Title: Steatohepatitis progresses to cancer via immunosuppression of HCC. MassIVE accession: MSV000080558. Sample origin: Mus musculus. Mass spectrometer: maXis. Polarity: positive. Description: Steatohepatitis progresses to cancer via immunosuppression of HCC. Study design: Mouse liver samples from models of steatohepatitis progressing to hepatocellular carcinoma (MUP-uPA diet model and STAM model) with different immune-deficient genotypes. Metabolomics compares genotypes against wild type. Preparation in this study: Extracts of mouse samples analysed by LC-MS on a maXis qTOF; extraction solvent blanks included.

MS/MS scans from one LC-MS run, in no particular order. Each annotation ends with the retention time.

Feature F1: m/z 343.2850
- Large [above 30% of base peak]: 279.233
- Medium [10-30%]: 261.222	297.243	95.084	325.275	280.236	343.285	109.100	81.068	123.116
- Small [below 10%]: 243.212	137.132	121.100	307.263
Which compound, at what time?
Ion C20H39O4+, likely [M+H]+ of C20H38O4; structure open. Likely class: Fatty Acyls. (p = 0.83). Retention time: 476 s.
Peaks: 109.100: C8H13+ | 121.100: C9H13+ | 123.116: C9H15+ | 137.132: C10H17+ | 261.222: C18H29O+ (loss of C2H10O3) | 279.233: C18H31O2+ (loss of C2H8O2) | 297.243: C18H33O3+ (loss of C2H6O) | 307.263: C20H35O2+ (loss of 2 H2O) | 325.275: C20H37O3+ (loss of H2O) | 343.285: C20H39O4+ precursor

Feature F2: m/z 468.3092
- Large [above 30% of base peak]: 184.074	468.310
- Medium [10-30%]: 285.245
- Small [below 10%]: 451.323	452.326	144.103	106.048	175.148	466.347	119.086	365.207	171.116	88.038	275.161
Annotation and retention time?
Ion formula C22H47NO7P+; adduct and structure open. Likely class: Glycerophospholipids. (p = 0.99). Retention time: 395 s.
Peaks: 119.086: C9H11+ | 175.148: C13H19+ | 184.074: C5H15NO4P+ | 285.245: C20H31N+• | 468.310: C22H47NO7P+ precursor

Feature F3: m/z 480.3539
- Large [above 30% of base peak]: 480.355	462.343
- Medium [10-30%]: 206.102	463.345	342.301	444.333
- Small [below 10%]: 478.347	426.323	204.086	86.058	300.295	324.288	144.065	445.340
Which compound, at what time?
Ion C24H50NO8+, likely [M+H]+ of C24H49NO8; structure open. (p = 0.92). Retention time: 384 s.
Peaks: 144.065: C6H10NO3+ | 204.086: C8H14NO5+ | 206.102: C8H16NO5+ | 342.301: C20H40NO3+ | 426.323: C24H44NO5+ (loss of 3 H2O) | 444.333: C24H46NO6+ (loss of 2 H2O) | 462.343: C24H48NO7+ (loss of H2O) | 480.355: C24H50NO8+ precursor

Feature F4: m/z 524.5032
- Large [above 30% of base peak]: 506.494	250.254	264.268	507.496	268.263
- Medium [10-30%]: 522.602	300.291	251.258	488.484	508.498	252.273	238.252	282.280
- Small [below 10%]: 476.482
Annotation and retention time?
[M+H]+ of Cer 33:1;O2, C33H65NO3 (rule-based lipid annotation). Retention time: 806 s.
Peaks: 238.252: C16H32N+ | 250.254: C17H32N+ | 264.268: C18H34N+ | 268.263: C17H34NO+ | 282.280: C18H36NO+ | 300.291: C18H38NO2+ | 476.482: C32H62NO+ (loss of CH4O2) | 488.484: C33H62NO+ (loss of 2 H2O) | 506.494: C33H64NO2+ (loss of H2O)

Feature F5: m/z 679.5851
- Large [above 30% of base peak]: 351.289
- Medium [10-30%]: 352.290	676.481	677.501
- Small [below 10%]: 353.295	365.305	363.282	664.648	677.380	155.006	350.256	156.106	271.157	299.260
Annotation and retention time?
Ion formula C40H80NaO6+; adduct and structure open. Likely class: Fatty Acyls. (p = 0.93). Retention time: 630 s.

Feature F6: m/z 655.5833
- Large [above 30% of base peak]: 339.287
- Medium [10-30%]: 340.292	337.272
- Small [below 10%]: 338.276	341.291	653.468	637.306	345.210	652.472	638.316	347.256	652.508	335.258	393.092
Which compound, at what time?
Ion formula C38H80NaO6+; adduct and structure open. (p = 0.91). Retention time: 613 s.
Peaks: 339.287: C19H40NaO3+

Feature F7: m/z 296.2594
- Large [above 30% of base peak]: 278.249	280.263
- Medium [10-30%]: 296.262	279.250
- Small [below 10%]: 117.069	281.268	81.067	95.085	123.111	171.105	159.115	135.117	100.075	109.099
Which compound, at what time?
Ion formula C18H34NO2+; adduct and structure open. (p = 0.99). Retention time: 381 s.
Peaks: 95.085: C7H11+ | 100.075: C5H10NO+ | 117.069: C9H9+ | 135.117: C10H15+ | 278.249: C18H32NO+ (loss of H2O) | 296.262: C18H34NO2+ precursor

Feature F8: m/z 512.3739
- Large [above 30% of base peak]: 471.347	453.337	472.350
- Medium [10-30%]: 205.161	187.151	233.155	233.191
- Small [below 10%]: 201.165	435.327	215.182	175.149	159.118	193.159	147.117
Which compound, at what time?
Ion formula C32H50NO4+; adduct and structure open. Another ion of the same compound would help confirm this. (p = 0.90). Retention time: 385 s.
Peaks: 147.117: C11H15+ | 175.149: C13H19+ | 193.159: C13H21O+ | 201.165: C15H21+ | 233.191: C16H25O+ | 435.327: C30H43O2+ (loss of C2H7NO2) | 453.337: C30H45O3+ (loss of C2H5NO) | 471.347: C30H47O4+ (loss of C2H3N)

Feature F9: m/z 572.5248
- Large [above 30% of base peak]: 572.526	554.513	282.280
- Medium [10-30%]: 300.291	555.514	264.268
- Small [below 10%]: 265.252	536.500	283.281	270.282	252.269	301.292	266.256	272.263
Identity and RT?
Ion C34H70NO5+, likely [M+H]+ of C34H69NO5; structure open. (p = 0.98). Retention time: 770 s.
Peaks: 252.269: C17H34N+ | 264.268: C18H34N+ | 265.252: C18H33O+ | 282.280: C18H36NO+ | 300.291: C18H38NO2+ | 554.513: C34H68NO4+ (loss of H2O) | 572.526: C34H70NO5+ precursor

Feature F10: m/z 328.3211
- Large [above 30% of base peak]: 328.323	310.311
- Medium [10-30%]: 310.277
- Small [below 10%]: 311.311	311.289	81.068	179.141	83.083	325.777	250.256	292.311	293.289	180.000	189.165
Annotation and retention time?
Ion formula C20H42NO2+; adduct and structure open. (p = 1.00). Retention time: 453 s.
Peaks: 310.311: C20H40NO+ (loss of H2O) | 328.323: C20H42NO2+ precursor

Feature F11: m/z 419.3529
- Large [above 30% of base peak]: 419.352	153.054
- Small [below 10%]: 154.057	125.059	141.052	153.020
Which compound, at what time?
Ion C27H47O3+, likely [M+H]+ of C27H46O3; structure open. (p = 0.91). Retention time: 751 s.
Candidates for C27H46O3 [M+H]+, with the chance of each: CCCCCCCCCCCCCCCCCCCCC1=CC(=O)C=C(OC)C1=O (in silico): 0.08 | COc1c(O)cc(O)cc1CCC(C)CCCC(C)CCCC(C)CCC=C(C)C: 0.04 | none of these: 0.88
Peaks: 153.054: C8H9O3+ | 419.352: C27H47O3+ precursor

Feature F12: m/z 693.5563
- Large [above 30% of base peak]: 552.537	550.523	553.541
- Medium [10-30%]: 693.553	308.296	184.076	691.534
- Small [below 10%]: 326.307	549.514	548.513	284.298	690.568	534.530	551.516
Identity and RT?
Ion formula C37H78N2O7P+; adduct and structure open. Likely class: Organic phosphoric acids and derivatives. (p = 0.98). Retention time: 715 s.
Peaks: 184.076: C12H10NO+ | 308.296: C20H38NO+ | 551.516: C34H67N2O3+ | 552.537: C35H70NO3+ | 693.553: C37H78N2O7P+ precursor

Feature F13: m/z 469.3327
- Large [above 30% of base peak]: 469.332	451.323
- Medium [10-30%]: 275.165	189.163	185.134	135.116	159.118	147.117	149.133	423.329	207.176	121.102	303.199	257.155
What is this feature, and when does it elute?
Ion formula C30H45O4+; adduct and structure open. (p = 1.00). Retention time: 377 s.
Peaks: 121.102: C9H13+ | 135.116: C10H15+ | 147.117: C11H15+ | 149.133: C11H17+ | 159.118: C12H15+ | 189.163: C14H21+ | 275.165: C17H23O3+ | 451.323: C30H43O3+ (loss of H2O) | 469.332: C30H45O4+ precursor

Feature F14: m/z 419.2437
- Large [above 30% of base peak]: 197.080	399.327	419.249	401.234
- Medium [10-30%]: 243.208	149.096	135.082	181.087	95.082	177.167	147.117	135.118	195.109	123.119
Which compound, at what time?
Ion formula C24H35O6+; adduct and structure open. (p = 0.98). Retention time: 486 s.
Candidates for C24H34O6 [M+H]+, with the chance of each: Mexrenoic acid, COC(=O)C1CC2=CC(=O)CCC2(C)C2CCC3(C)C(CCC3(O)CCC(=O)O)C12: 0.09 | COC(=O)CCC1(C)CCc2c3c(c(C)c(C)c2O1)OC(C)(CCC(=O)OC)CC3: 0.04 | none of these: 0.87
Peaks: 135.118: C10H15+ | 147.117: C11H15+ | 149.096: C10H13O+ | 197.080: C10H13O4+ | 401.234: C24H33O5+ (loss of H2O)

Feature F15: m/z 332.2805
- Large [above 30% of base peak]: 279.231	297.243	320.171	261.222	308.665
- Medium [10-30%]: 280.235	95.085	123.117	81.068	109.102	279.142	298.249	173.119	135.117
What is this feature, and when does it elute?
Ion C18H38NO4+, likely [M+NH4]+ of C18H34O4; structure open. (p = 0.94). Retention time: 373 s.
Peaks: 95.085: C7H11+ | 109.102: C8H13+ | 123.117: C9H15+ | 135.117: C10H15+ | 261.222: C18H29O+ (loss of H9NO3) | 279.231: C18H31O2+ (loss of 2 H2O + NH3) | 297.243: C18H33O3+ (loss of H2O + NH3)

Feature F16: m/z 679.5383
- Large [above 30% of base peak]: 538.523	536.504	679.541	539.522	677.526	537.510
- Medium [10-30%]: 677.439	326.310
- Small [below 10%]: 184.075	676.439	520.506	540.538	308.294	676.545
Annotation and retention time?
Ion formula C36H76N2O7P+; adduct and structure open. Likely class: Organic phosphoric acids and derivatives. (p = 0.97). Retention time: 690 s.
Peaks: 308.294: C20H38NO+ | 520.506: C34H66NO2+ | 536.504: C34H66NO3+ | 679.541: C36H76N2O7P+ precursor

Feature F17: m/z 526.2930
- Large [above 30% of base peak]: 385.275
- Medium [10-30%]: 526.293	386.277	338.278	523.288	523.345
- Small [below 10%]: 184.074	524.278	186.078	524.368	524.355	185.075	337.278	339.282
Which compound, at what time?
Ion formula C27H45NO7P+; adduct and structure open. Likely class: Glycerophospholipids. (p = 1.00). Retention time: 431 s.
Peaks: 385.275: C25H37O3+ | 526.293: C27H45NO7P+ precursor

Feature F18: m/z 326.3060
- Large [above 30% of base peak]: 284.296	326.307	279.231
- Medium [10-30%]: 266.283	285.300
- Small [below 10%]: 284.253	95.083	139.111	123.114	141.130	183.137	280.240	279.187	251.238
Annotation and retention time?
Ion formula C20H40NO2+; adduct and structure open. (p = 0.99). Retention time: 613 s.
Peaks: 139.111: C9H15O+ | 266.283: C18H36N+ (loss of C2H4O2) | 284.296: C18H38NO+ (loss of C2H2O) | 326.307: C20H40NO2+ precursor

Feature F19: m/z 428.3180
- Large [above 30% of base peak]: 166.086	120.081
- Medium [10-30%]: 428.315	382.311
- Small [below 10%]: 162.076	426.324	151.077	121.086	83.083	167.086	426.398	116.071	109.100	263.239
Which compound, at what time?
C27H41NO3, [M+H]+: FA 18:2 amide of phenylalanine or an isomer (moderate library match). The chain is known only by its carbons and double bonds. Retention time: 594 s.
Peaks: 109.100: C8H13+ | 120.081: C8H10N+ | 166.086: C9H12NO2+ | 167.086: C13H11+ | 382.311: C26H40NO+ (loss of CH2O2) | 428.315: C27H42NO3+ precursor
